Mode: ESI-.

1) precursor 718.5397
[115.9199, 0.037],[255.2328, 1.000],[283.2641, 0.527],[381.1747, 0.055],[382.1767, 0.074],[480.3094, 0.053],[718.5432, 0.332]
Lipid: PE 16:0_18:0 (C39H78NO8P, [M-H]-). It comes off at 11.2 min. Energy setting: 25.
Annotated peaks: 718.5432 = precursor | 480.3094 = C23H47NO7P- | 283.2641 = C18H35O2- | 255.2328 = C16H31O2-

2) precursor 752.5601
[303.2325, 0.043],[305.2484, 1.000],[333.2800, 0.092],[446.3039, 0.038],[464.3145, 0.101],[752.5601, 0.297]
Likely formula C43H80NO7P ([M-H]-, ion C43H79NO7P-). Likely class: Glycerophospholipids. (p = 1.00). It comes off at 11.1 min. Energy setting: 25.
Annotated peaks: 752.5601 = precursor | 464.3145 = C23H47NO6P- | 333.2800 = C22H37O2- | 305.2484 = C20H33O2- | 303.2325 = C20H31O2-

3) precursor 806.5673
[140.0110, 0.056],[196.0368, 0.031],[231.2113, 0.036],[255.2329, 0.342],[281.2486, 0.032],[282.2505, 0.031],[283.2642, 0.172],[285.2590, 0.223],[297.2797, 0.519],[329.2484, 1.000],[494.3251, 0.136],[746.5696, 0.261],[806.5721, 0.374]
Likely formula C46H82NO8P ([M-H]-, ion C46H81NO8P-). Likely class: Glycerophospholipids. (p = 0.97). It comes off at 11.1 min. Energy setting: 25.
Annotated peaks: 806.5721 = precursor | 494.3251 = C24H49NO7P- | 329.2484 = C22H33O2- | 297.2797 = C19H37O2- | 285.2590 = C21H33- | 283.2642 = C18H35O2- | 255.2329 = C16H31O2- | 140.0110 = C2H7NO4P-

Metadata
Mass spectrometer: Thermo Q Exactive Plus Orbitrap
Run type: pooled QC
Method: negative mode, reversed phase C18
Sample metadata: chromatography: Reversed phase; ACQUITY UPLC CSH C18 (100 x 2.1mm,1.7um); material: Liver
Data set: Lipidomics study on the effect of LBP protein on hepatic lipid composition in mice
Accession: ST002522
